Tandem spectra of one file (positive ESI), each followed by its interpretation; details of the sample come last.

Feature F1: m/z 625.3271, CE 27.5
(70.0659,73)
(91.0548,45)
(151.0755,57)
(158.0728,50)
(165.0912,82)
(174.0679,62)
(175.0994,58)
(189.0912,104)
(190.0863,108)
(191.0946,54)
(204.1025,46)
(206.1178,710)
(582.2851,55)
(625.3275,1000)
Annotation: Peaks explained: 206.1178 C12H16NO2+, 190.0863 C11H12NO2+. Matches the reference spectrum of Dauricine. Formula C38H44N2O6, ion [M+H]+, structure COc1cc2c(cc1OC)C(Cc1ccc(Oc3cc(CC4c5cc(OC)c(OC)cc5CCN4C)ccc3O)cc1)N(C)CC2. Class: Isoquinolines and derivatives.

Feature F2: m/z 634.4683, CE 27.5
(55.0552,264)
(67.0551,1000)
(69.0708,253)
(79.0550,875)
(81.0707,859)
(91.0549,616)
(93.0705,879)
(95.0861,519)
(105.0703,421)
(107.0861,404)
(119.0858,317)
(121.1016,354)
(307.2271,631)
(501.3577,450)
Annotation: Composition C37H64NO7+; not identified further.

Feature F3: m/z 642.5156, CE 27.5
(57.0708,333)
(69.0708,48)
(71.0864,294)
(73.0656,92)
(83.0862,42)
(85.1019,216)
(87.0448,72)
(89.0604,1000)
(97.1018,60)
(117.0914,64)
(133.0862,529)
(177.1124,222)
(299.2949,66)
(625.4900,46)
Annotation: Peaks explained: 133.0862 C6H13O3+, 89.0604 C4H9O2+, 71.0864 C5H11+, 57.0708 C4H9+. Likely formula C33H68O10 ([M+NH4]+, ion C33H72NO10+). Class: Organooxygen compounds.
Ranked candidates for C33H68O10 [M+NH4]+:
CCCCCCCCCCCCCCCOCCOCCOCCOCCOCCOCCOCCOCCOCCO 30%
other 70%

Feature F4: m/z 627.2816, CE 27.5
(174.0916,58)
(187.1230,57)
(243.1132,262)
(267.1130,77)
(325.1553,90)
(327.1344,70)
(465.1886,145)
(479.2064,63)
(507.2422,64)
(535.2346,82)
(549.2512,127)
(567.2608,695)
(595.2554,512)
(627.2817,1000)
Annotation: Fragment formulas: 595.2554 C34H35N4O6+, 567.2608 C33H35N4O5+, 549.2512 C33H33N4O4+, 243.1132 C14H15N2O2+. Likely formula C35H38N4O7 ([M+H]+, ion C35H39N4O7+).
Ranked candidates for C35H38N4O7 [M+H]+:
C=CC1=C(C)C(=CC2=NC(=C3c4[nH]c(Cc5[nH]c(C=O)c(C)c5CC)c(C)c4C(=O)C3C(=O)OC)C(CCC(=O)O)C2C)NC1=O 11%
other 89%

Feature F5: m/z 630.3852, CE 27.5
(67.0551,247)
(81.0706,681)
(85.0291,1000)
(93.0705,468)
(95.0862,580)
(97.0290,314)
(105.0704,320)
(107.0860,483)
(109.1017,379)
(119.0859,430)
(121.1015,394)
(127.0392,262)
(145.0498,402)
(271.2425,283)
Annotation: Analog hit: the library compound | CC1(C)CCC2(C(=O)OC3OC(CO)C(O)C(O)C3O)CCC3(C)C(=CCC4C5(C)CC(O)C(O)C(C)(C)C5C(O)CC43C)C2C1O | [M+NH4]+ | delta -54.0470 | -C4H6. (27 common, 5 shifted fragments) Likely C32H52O11, observed as [M+NH4]+. The formula is firmer than the structure.

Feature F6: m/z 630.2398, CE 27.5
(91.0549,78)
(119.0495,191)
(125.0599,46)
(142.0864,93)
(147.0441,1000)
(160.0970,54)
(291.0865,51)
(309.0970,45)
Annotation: Fragment formulas: 147.0441 C9H7O2+, 119.0495 C8H7O+. Composition C28H40NO15+; not identified further. Class: Cinnamic acids and derivatives.

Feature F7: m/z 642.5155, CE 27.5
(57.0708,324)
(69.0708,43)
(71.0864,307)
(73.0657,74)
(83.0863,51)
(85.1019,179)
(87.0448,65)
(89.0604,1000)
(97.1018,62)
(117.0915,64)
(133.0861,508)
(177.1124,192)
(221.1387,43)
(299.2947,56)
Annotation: Likely formula C33H68O10 ([M+NH4]+, ion C33H72NO10+). Class: Organooxygen compounds.
Ranked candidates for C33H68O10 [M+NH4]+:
CCCCCCCCCCCCCCCOCCOCCOCCOCCOCCOCCOCCOCCOCCO 30%
other 70%

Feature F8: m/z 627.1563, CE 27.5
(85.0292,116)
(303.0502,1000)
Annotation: Main product ions: 303.0502 C15H11O7+, 85.0292 C4H5O2+. [M+H]+ of C27H30O17: Quercetin 3-O-sophoroside, O=c1c(OC2OC(CO)C(O)C(O)C2OC2OC(CO)C(O)C(O)C2O)c(-c2ccc(O)c(O)c2)oc2cc(O)cc(O)c12, or an isomer much like it. Class: Flavonoids.
Ranked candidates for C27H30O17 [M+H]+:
q-Gal-glu, O=c1c(OC2OC(CO)C(O)C(O)C2O)c(-c2ccc(O)c(O)c2)oc2cc(OC3OC(CO)C(O)C(O)C3O)cc(O)c12 24%
Quercetin 3-gentiobioside, O=c1c(OC2OC(COC3OC(CO)C(O)C(O)C3O)C(O)C(O)C2O)c(-c2ccc(O)c(O)c2)oc2cc(O)cc(O)c12 7%
Quercetin 3-O-sophoroside, O=c1c(OC2OC(CO)C(O)C(O)C2OC2OC(CO)C(O)C(O)C2O)c(-c2ccc(O)c(O)c2)oc2cc(O)cc(O)c12 7%
Quercetin-3,4'-O-di-beta-glucoside, O=c1c(OC2OC(CO)C(O)C(O)C2O)c(-c2ccc(OC3OC(CO)C(O)C(O)C3O)c(O)c2)oc2cc(O)cc(O)c12 4%
Quercetin 3-beta-laminaribioside, O=c1c(OC2OC(CO)C(O)C(OC3OC(CO)C(O)C(O)C3O)C2O)c(-c2ccc(O)c(O)c2)oc2cc(O)cc(O)c12 4%
other 54%

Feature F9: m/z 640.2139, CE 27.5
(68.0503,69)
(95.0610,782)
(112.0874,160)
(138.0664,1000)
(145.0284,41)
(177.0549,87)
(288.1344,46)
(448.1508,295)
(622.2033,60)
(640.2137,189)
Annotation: Likely formula C31H33N3O12 ([M+H]+, ion C31H34N3O12+). Class: Benzodioxanes.

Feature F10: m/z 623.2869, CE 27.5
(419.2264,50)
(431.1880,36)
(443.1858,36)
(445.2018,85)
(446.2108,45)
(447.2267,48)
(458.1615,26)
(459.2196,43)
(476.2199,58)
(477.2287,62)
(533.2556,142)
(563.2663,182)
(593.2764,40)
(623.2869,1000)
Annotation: Fragment formulas: 563.2663 C34H35N4O4+, 533.2556 C33H33N4O3+, 445.2018 C28H29O5+. Likely formula C36H38N4O6 ([M+H]+, ion C36H39N4O6+). Class: Tetrapyrroles and derivatives.

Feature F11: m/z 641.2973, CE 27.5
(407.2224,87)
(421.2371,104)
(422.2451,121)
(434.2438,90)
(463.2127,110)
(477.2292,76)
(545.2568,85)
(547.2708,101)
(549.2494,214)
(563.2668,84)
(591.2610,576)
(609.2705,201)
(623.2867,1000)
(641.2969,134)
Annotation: Likely formula C36H40N4O7 ([M+H]+, ion C36H41N4O7+). Class: Tetrapyrroles and derivatives.

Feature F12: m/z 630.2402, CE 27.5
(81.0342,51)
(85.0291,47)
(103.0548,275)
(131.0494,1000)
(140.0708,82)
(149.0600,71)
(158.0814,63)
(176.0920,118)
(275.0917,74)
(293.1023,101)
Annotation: Fragments: 293.1023 C15H17O6+, 176.0920 C7H14NO4+, 131.0494 C9H7O+, 103.0548 C8H7+. Composition C28H40NO15+; not identified further.

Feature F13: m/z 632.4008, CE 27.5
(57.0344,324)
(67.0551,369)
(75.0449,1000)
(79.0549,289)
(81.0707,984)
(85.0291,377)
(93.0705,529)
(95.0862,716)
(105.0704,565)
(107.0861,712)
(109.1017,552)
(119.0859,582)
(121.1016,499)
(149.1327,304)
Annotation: Fragments: 107.0861 C8H11+, 95.0862 C7H11+, 81.0707 C6H9+, 75.0449 C3H7O2+. Likely formula C32H54O11 ([M+NH4]+, ion C32H58NO11+). Class: Prenol lipids.

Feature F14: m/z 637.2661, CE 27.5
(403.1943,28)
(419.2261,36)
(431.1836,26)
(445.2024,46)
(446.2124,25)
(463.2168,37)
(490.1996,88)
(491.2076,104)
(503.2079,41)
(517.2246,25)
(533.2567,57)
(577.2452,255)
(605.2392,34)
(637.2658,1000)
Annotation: Likely formula C36H36N4O7 ([M+H]+, ion C36H37N4O7+). Class: Tetrapyrroles and derivatives.
Ranked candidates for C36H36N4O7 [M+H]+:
C=CC1=C(C)C2=NC1=CC1=NC(=CC3=NC4=C(C5=NC(=C2)C(C)C5CCC(=O)OC)C(O)(C(=O)OC)OC(=O)C4=C3C)C(CC)=C1C 10%
other 90%

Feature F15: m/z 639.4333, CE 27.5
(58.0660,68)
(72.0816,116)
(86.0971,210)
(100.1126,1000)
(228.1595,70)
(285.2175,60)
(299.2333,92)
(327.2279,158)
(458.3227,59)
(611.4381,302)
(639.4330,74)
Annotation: Peaks explained: 611.4381 C32H59N4O7+, 100.1126 C6H14N+. Likely formula C33H58N4O8 ([M+H]+, ion C33H59N4O8+).
Ranked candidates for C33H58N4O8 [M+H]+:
Sporidesmolide-I, CC(C)CC1N=C(O)C(C(C)C)N=C(O)C(C(C)C)OC(=O)C(CC(C)C)N(C)C(=O)C(C(C)C)N=C(O)C(C(C)C)OC1=O 30%
CC(C)CC1NC(=O)C(C(C)C)NC(=O)CC(C)COC(=O)C(CC(C)C)N(C)C(=O)C(C(C)C)NC(=O)C(C(C)C)OC1=O 15%
other 55%

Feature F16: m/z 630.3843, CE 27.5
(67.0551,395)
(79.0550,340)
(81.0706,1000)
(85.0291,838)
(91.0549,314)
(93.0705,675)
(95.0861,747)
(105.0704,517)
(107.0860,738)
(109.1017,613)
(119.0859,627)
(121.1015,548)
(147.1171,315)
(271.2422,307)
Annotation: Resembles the [M+NH4]+ spectrum of a known compound (CC1(C)CCC2(C(=O)OC3OC(CO)C(O)C(O)C3O)CCC3(C)C(=CCC4C5(C)CC(O)C(O)C(C)(C)C5C(O)CC43C)C2C1O, m/z 684.4317); the precursor differs by -C4H6. (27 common, 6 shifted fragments) Formula C32H52O11, [M+NH4]+. The scaffold is a hypothesis.

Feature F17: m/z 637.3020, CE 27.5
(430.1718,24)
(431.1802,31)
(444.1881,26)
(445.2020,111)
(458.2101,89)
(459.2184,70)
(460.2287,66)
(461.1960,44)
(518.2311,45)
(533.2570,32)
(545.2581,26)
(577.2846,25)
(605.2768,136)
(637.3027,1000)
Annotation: Likely formula C37H40N4O6 ([M+H]+, ion C37H41N4O6+). Class: Tetrapyrroles and derivatives.
Ranked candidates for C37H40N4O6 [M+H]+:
C=CC1=C(C)C2=CC3=NC(=C(CC(=O)OC)C4=NC(=CC5=NC(=CC1=N2)C(C)=C5CC)C(C)=C4C(=O)OC)C(CCC(=O)OC)C3C 17%
C=Cc1c2[nH]c(c1C)C=C1NC(=C3c4[nH]c(c(C)c4C(=O)C3C(=O)OC)C=c3[nH]c(c(C=O)c3CC)=C2)C(CCC(=O)OCC)C1C 9%
other 74%

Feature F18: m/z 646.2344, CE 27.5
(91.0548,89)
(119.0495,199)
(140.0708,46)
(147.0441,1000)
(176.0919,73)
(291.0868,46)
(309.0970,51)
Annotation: Best ion formula, uncertain: C28H40NO16+.

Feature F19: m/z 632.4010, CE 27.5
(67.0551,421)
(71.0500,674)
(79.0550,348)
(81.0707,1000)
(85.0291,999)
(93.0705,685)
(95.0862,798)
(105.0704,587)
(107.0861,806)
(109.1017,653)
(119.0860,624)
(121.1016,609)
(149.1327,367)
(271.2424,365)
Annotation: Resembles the [M+NH4]+ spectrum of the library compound (CC(CCC(O)C(C)(C)O)C1CCC2(C)C3CCC4C(C)(C(=O)OC5OC(CO)C(O)C(O)C5O)C(O)CC(O)C45CC35CCC12C, m/z 686.4474); the precursor differs by -C4H6. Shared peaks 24, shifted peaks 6. Formula C32H54O11, [M+NH4]+. The scaffold is a hypothesis.

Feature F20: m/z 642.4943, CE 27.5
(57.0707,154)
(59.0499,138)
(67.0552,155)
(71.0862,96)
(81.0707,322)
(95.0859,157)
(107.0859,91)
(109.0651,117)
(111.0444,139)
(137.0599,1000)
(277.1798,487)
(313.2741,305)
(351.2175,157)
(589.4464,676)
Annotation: Likely formula C36H64O8 ([M+NH4]+, ion C36H68NO8+).

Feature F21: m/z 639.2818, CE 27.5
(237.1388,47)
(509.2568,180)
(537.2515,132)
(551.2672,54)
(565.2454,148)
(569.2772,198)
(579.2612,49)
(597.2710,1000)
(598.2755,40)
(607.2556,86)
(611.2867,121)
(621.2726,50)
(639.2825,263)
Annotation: Composition C36H39N4O7+; not identified further.

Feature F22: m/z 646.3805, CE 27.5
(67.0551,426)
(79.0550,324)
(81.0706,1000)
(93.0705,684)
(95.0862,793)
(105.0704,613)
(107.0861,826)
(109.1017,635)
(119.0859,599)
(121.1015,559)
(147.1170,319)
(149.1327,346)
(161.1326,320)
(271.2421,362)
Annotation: Fragment formulas: 109.1017 C8H13+, 107.0861 C8H11+, 105.0704 C8H9+, 95.0862 C7H11+, 93.0705 C7H9+, 81.0706 C6H9+. Composition C32H56NO12+; not identified further.

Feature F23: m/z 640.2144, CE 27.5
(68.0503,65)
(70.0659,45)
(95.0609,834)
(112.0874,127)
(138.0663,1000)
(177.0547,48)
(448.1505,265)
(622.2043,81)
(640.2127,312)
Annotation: Likely formula C31H33N3O12 ([M+H]+, ion C31H34N3O12+). Class: Benzodioxanes.

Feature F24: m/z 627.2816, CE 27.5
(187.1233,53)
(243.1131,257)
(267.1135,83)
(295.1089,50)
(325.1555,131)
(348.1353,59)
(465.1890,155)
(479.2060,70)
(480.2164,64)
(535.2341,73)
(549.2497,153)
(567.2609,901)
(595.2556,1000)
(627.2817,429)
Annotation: Likely formula C35H38N4O7 ([M+H]+, ion C35H39N4O7+). Class: Tetrapyrroles and derivatives.
Ranked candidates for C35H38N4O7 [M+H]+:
C=CC1=C(C)C(=CC2=NC(=C3c4[nH]c(Cc5[nH]c(C=O)c(C)c5CC)c(C)c4C(=O)C3C(=O)OC)C(CCC(=O)O)C2C)NC1=O 11%
other 89%

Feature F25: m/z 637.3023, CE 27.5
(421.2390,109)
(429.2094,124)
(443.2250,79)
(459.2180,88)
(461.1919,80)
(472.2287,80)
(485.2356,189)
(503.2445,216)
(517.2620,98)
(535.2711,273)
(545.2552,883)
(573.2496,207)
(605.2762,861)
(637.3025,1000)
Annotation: Fragments: 605.2762 C36H37N4O5+, 545.2552 C34H33N4O3+. Likely formula C37H40N4O6 ([M+H]+, ion C37H41N4O6+). Class: Tetrapyrroles and derivatives.
Ranked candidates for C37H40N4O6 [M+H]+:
C=Cc1c(C)c2cc3[nH]c(cc4nc(c(CC(=O)OC)c5nc(cc1[nH]2)C(C)=C5C(=O)OC)C(CCC(=O)OC)C4C)c(C)c3C=C 23%
other 77%

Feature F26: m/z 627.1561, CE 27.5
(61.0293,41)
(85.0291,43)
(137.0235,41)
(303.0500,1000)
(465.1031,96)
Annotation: Assigned ions: 465.1031 C21H21O12+, 303.0500 C15H11O7+, 85.0291 C4H5O2+, 61.0293 C2H5O2+. [M+H]+ of C27H30O17: Quercetin 3-O-sophoroside, O=c1c(OC2OC(CO)C(O)C(O)C2OC2OC(CO)C(O)C(O)C2O)c(-c2ccc(O)c(O)c2)oc2cc(O)cc(O)c12, or an isomer much like it. Class: Flavonoids.
Ranked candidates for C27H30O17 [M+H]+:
q-Gal-glu, O=c1c(OC2OC(CO)C(O)C(O)C2O)c(-c2ccc(O)c(O)c2)oc2cc(OC3OC(CO)C(O)C(O)C3O)cc(O)c12 24%
Quercetin 3-gentiobioside, O=c1c(OC2OC(COC3OC(CO)C(O)C(O)C3O)C(O)C(O)C2O)c(-c2ccc(O)c(O)c2)oc2cc(O)cc(O)c12 7%
Quercetin 3-O-sophoroside, O=c1c(OC2OC(CO)C(O)C(O)C2OC2OC(CO)C(O)C(O)C2O)c(-c2ccc(O)c(O)c2)oc2cc(O)cc(O)c12 7%
Quercetin-3,4'-O-di-beta-glucoside, O=c1c(OC2OC(CO)C(O)C(O)C2O)c(-c2ccc(OC3OC(CO)C(O)C(O)C3O)c(O)c2)oc2cc(O)cc(O)c12 4%
Quercetin 3-beta-laminaribioside, O=c1c(OC2OC(CO)C(O)C(OC3OC(CO)C(O)C(O)C3O)C2O)c(-c2ccc(O)c(O)c2)oc2cc(O)cc(O)c12 4%
other 54%

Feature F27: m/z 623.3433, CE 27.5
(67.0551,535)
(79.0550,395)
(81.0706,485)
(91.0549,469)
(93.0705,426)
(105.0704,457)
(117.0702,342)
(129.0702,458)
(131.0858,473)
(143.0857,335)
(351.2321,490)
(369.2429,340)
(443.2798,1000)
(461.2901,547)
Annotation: Composition C33H51O11+; not identified further.

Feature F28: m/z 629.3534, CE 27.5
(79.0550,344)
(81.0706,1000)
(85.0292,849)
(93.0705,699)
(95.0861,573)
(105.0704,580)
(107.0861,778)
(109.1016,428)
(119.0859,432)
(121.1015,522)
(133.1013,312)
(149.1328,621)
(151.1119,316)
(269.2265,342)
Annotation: Level 3: related to the [M+H]+ ion of 3-O-beta-D-Glucopyranosylplatycodigenin, CC1(C)CCC2(C(=O)O)C(O)CC3(C)C(=CCC4C5(C)CC(O)C(OC6OC(CO)C(O)C(O)C6O)C(CO)(CO)C5CCC43C)C2C1, with -C4H6 (-54.0470 Da). 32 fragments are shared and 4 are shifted. Likely C32H52O12, observed as [M+H]+. The scaffold is a hypothesis.

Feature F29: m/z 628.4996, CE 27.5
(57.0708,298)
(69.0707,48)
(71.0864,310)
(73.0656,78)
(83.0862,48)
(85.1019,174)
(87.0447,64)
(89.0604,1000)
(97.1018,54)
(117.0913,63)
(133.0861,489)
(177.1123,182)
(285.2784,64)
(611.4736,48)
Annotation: Likely formula C32H66O10 ([M+NH4]+, ion C32H70NO10+). Class: Organooxygen compounds.
Ranked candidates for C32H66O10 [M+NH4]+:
CCCCCCCCCCCCCCOCCOCCOCCOCCOCCOCCOCCOCCOCCO 50%
other 50%

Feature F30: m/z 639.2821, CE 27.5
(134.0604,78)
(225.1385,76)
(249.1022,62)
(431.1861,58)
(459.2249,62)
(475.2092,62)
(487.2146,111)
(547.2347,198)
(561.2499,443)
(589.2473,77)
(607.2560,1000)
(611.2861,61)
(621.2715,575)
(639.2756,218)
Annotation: Likely formula C36H38N4O7 ([M+H]+, ion C36H39N4O7+).

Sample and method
Source given for the study: Lycium chinense
Instrument: Q Exactive
Study: Reference metabolome of Lycium chinense, several tissues, redundant spectra removed
